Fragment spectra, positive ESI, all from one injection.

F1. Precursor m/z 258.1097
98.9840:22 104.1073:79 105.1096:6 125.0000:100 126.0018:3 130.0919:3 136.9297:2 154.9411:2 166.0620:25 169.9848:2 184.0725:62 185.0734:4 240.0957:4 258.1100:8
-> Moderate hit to Glycero-3-phosphocholine, C[N+](C)(C)CCOP(=O)([O-])OCC(O)CO; C8H20NO6P as [M+H]+. The formula is firmer than the structure. Eluted at 52 s.
Fragment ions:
- m/z 98.9840 H4O4P+
- m/z 104.1073 C5H14NO+
- m/z 125.0000 C2H6O4P+
- m/z 166.0620 C5H13NO3P+ (loss of C3H8O3)
- m/z 184.0725 C5H15NO4P+ (loss of C3H6O2)
- m/z 258.1100 precursor

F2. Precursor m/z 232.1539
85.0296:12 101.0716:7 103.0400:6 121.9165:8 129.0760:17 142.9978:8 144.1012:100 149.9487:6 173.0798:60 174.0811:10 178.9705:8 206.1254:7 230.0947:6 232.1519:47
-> Ion formula C11H22NO4+; adduct and structure open. Confidence 0.93. Eluted at 44 s.
Fragment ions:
- m/z 144.1012 C7H14NO2+ (loss of C4H8O2)
- m/z 173.0798 C8H13O4+ (loss of C3H9N)
- m/z 232.1519 precursor

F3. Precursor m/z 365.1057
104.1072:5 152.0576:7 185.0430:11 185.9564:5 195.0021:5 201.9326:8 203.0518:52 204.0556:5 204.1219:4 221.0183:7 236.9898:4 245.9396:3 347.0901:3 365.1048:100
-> Ion formula C12H22NaO11+; adduct and structure open. Class: Organooxygen compounds. Confidence 0.96. Eluted at 19 s.
Fragment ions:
- m/z 185.0430 C8H9O5+
- m/z 203.0518 C6H12NaO6+
- m/z 365.1048 precursor

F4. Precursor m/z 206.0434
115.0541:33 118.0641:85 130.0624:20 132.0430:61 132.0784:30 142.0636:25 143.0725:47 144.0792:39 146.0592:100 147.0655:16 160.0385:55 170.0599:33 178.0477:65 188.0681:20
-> Ion C10H8NO4+, likely [M+H]+ of C10H7NO4; structure open. Confidence 0.98. Eluted at 68 s.
Structure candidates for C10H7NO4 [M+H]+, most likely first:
- xanthurenic acid, O=C(O)c1cc(O)c2cccc(O)c2n1 (23%)
- 3-hydroxykynurenic acid, O=C(O)c1[nH]c2ccccc2c(=O)c1O (3%)
- none of these (74%)
Fragment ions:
- m/z 115.0541 C9H7+ (loss of CHNO4)
- m/z 118.0641 C8H8N+ (loss of C2O4)
- m/z 132.0430 C8H6NO+ (loss of C2H2O3)
- m/z 160.0385 C9H6NO2+ (loss of CH2O2)

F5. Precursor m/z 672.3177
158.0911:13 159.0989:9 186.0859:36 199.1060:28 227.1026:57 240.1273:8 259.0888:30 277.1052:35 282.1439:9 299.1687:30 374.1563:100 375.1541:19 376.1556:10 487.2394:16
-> Ion C28H46N7O12+, likely [M+H]+ of C28H45N7O12; structure open. Confidence 0.91. Eluted at 159 s.
Fragment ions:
- m/z 158.0911 C6H12N3O2+
- m/z 186.0859 C7H12N3O3+
- m/z 375.1541 C19H23N2O6+

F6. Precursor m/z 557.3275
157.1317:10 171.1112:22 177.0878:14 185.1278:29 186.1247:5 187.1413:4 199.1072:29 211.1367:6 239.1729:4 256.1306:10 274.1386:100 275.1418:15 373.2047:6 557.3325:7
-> Ion C25H45N6O8+, likely [M+H]+ of C25H44N6O8; structure open. Confidence 0.95. Eluted at 193 s.
Fragment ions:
- m/z 177.0878 C7H9N6+
- m/z 185.1278 C9H17N2O2+
- m/z 199.1072 C9H15N2O3+
- m/z 274.1386 C11H20N3O5+
- m/z 557.3325 precursor

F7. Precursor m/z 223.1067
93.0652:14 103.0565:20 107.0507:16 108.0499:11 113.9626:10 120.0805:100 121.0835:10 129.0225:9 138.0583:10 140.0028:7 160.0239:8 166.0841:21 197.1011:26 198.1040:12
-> Ion C11H15N2O3+, likely [M+H]+ of C11H14N2O3; structure open. Confidence 0.90. Eluted at 59 s.
Structure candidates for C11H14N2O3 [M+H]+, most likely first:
- Glycyl-phenylalanine, NCC(=O)NC(Cc1ccccc1)C(=O)O (28%)
- none of these (72%)
Fragment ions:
- m/z 93.0652 C2H9N2O2+
- m/z 120.0805 C8H10N+

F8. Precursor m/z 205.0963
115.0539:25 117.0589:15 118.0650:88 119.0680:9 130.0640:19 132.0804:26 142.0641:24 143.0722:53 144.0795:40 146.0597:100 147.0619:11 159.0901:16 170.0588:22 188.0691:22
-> [M+H]+ of Tryptophan (C11H12N2O2); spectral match. NC(Cc1c[nH]c2ccccc12)C(=O)O. Eluted at 55 s.
Fragment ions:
- m/z 115.0539 C9H7+ (loss of C2H6N2O2)
- m/z 118.0650 C8H8N+ (piece *c1c[nH]c2ccccc12)
- m/z 130.0640 C9H8N+ indolylmethyl (quinolinium)
- m/z 132.0804 C9H10N+ (piece *Cc1c[nH]c2ccccc12)
- m/z 142.0641 C10H8N+ (loss of CH5NO2)
- m/z 143.0722 C10H9N+•
- m/z 144.0795 C10H10N+ (loss of CH3NO2)
- m/z 146.0597 C9H8NO+ (loss of C2H5NO)
- m/z 159.0901 C10H11N2+ tryptophan immonium
- m/z 170.0588 C11H8NO+ (loss of H2O + NH3)
- m/z 188.0691 C11H10NO2+ (loss of NH3)

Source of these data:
Species: Mus musculus
MS platform: maXis
Preparation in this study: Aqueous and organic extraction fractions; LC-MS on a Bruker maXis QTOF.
Extract: aqueous
Dataset: Mouse dataset
Tags: Mouse
MassIVE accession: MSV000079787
